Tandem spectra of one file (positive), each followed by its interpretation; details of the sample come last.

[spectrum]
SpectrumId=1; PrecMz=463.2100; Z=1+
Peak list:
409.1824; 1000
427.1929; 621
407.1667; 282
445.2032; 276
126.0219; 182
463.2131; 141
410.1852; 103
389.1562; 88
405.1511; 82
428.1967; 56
No confident match or formula. RT = 297 s

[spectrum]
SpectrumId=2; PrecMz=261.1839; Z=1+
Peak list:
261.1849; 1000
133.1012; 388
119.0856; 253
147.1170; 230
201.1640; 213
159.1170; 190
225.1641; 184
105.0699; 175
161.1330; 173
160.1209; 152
The ion is C17H25O2+. (p = 1.00). RT = 297 s.
Peaks:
  261.1849: precursor
  225.1641: C17H21+ loss of 2 H2O
  201.1640: C15H21+ loss of C2H4O2
  161.1330: C12H17+ loss of C5H8O2
  159.1170: C12H15+ loss of C5H10O2
  147.1170: C11H15+ loss of C6H10O2
  133.1012: C10H13+ loss of C7H12O2
  119.0856: C9H11+ loss of C8H14O2
  105.0699: C8H9+ loss of C9H16O2

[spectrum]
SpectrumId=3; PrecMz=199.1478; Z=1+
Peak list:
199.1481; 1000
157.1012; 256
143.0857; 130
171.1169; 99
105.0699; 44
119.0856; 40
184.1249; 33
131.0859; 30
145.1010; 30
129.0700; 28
The ion is C15H19+. (p = 1.00). RT = 299 s.
Peaks:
  199.1481: precursor
  184.1249: C14H16+•
  171.1169: C13H15+ loss of C2H4
  157.1012: C12H13+ loss of C3H6
  145.1010: C11H13+ loss of C4H6
  143.0857: C11H11+ loss of C4H8
  131.0859: C10H11+ loss of C5H8
  129.0700: C10H9+ loss of C5H10
  119.0856: C9H11+ loss of C6H8
  105.0699: C8H9+ loss of C7H10

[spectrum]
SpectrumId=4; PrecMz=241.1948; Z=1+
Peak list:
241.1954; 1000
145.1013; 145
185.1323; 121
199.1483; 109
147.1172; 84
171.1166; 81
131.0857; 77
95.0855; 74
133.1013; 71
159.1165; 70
Ion C18H25+, likely [M+H-2H2O]+ of C18H28O2; structure open. (p = 0.81). RT = 300 s.
Peaks:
  241.1954: precursor
  199.1483: C15H19+ loss of C3H6
  185.1323: C14H17+ loss of C4H8
  171.1166: C13H15+ loss of C5H10
  159.1165: C12H15+ loss of C6H10
  147.1172: C11H15+ loss of C7H10
  145.1013: C11H13+ loss of C7H12
  133.1013: C10H13+ loss of C8H12
  131.0857: C10H11+ loss of C8H14
  95.0855: C7H11+ loss of C11H14
Structure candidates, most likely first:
  26% 19 norandrosterone, CC12CCC3C4CCC(O)CC4CCC3C1CCC2=O as [M+H-2H2O]+
  8% CC1=C2CCC3C4=C(CCC3C2CC1)CC(O)CC4 as [M+H-H2O]+
  3% CC12CCC3C4=C(CCCC4)CCC3C1CCC2=O as [M+H-H2O]+
  63% other

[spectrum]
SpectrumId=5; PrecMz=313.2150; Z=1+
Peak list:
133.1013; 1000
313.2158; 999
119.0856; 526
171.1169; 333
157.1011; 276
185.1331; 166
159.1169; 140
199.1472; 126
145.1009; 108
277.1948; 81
Tentative composition C21H29O2+. (p = 0.81). RT = 302 s.
Peaks:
  313.2158: precursor
  277.1948: C21H25+ loss of 2 H2O
  185.1331: C14H17+ loss of C7H12O2
  171.1169: C13H15+ loss of C8H14O2
  159.1169: C12H15+ loss of C9H14O2
  157.1011: C12H13+ loss of C9H16O2
  145.1009: C11H13+ loss of C10H16O2
  133.1013: C10H13+ loss of C11H16O2
  119.0856: C9H11+ loss of C12H18O2

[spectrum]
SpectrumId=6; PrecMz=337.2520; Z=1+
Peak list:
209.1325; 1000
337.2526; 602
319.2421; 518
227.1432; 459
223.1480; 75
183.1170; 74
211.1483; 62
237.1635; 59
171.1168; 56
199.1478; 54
Tentative composition C24H33O+. (p = 0.84). RT = 304 s.
Peaks:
  337.2526: precursor
  319.2421: C24H31+ loss of H2O
  237.1635: C18H21+ loss of C6H12O
  227.1432: C16H19O+ loss of C8H14
  223.1480: C17H19+ loss of C7H14O
  211.1483: C16H19+ loss of C8H14O
  209.1325: C16H17+ loss of C8H16O
  199.1478: C15H19+ loss of C9H14O
  183.1170: C14H15+ loss of C10H18O
  171.1168: C13H15+ loss of C11H18O

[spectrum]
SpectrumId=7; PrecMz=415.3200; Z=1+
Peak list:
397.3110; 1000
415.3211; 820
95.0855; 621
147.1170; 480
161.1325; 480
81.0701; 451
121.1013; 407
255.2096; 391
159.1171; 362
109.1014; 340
The ion is C27H43O3+. Likely class: Steroids and steroid derivatives. (p = 1.00). RT = 305 s.
Peaks:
  415.3211: precursor
  397.3110: C27H41O2+ loss of H2O
  161.1325: C12H17+
  159.1171: C12H15+
  147.1170: C11H15+
  121.1013: C9H13+
  109.1014: C8H13+
  95.0855: C7H11+
  81.0701: C6H9+

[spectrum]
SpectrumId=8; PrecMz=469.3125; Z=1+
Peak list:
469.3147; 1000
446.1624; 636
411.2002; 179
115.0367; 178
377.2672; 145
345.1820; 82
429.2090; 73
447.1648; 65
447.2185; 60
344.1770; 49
Unassigned. RT = 305 s

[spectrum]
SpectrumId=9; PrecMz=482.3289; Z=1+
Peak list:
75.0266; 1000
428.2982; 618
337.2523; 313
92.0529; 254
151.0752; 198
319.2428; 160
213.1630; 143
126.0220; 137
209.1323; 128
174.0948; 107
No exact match. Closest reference: Met-CA, CSCCC(NC(=O)CCC(C)C1CCC2C3C(O)CC4CC(O)CCC4(C)C3CC(O)C12C)C(=O)O ([M+H]+ 540.3353), shifted by -58.0055 (-C2H2O2). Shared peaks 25, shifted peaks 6. Likely C27H47NO4S, observed as [M+H]+. The scaffold is a hypothesis. RT = 306 s.
Peaks:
  428.2982: C27H42NOS+ loss of 3 H2O
  337.2523: C24H33O+ loss of C3H15NO3S
  319.2428: C24H31+ loss of C3H17NO4S
  213.1630: C16H21+
  209.1323: C16H17+
  174.0948: C8H16NOS+
  92.0529: C3H10NS+
  75.0266: C3H7S+

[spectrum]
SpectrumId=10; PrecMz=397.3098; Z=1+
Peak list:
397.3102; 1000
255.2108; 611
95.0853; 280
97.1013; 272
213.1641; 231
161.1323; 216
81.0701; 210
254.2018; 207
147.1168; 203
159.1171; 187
The ion is C27H41O2+. Likely class: Steroids and steroid derivatives. (p = 1.00). RT = 307 s.
Peaks:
  397.3102: precursor
  255.2108: C19H27+ loss of C8H14O2
  213.1641: C16H21+ loss of C11H20O2
  161.1323: C12H17+
  159.1171: C12H15+
  147.1168: C11H15+
  97.1013: C7H13+
  95.0853: C7H11+
  81.0701: C6H9+

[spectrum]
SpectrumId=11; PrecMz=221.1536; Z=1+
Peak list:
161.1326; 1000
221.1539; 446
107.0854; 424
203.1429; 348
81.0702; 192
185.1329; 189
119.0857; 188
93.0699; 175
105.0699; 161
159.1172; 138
The ion is C14H21O2+. (p = 1.00). RT = 307 s.
Peaks:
  221.1539: precursor
  203.1429: C14H19O+ loss of H2O
  185.1329: C14H17+ loss of 2 H2O
  161.1326: C12H17+ loss of C2H4O2
  159.1172: C12H15+ loss of C2H6O2
  119.0857: C9H11+ loss of C5H10O2
  107.0854: C8H11+ loss of C6H10O2
  105.0699: C8H9+ loss of C6H12O2
  93.0699: C7H9+ loss of C7H12O2
  81.0702: C6H9+ loss of C8H12O2

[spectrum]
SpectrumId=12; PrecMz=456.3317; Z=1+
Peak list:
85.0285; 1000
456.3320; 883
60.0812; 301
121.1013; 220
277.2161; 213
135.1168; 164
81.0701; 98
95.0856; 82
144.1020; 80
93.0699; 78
Fragments are those of a acylcarnitine. Mass fits CAR 18:2;O2, C25H45NO6, as [M+H]+. The places of the oxygens and of any double bond are not determined. RT = 308 s.
Peaks:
  456.3320: precursor
  277.2161: C18H29O2+ loss of C7H17NO4
  144.1020: C7H14NO2+
  135.1168: C10H15+
  121.1013: C9H13+
  95.0856: C7H11+
  93.0699: C7H9+
  85.0285: C4H5O2+
  81.0701: C6H9+
  60.0812: C3H10N+

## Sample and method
Source: Mus musculus
MS platform: Q Exactive
Preparation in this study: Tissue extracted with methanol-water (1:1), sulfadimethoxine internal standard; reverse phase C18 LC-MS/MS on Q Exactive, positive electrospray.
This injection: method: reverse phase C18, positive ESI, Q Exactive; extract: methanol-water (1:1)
Data set: ABX 3D Mouse Plates 1-16
Tags: 3DMouse
MassIVE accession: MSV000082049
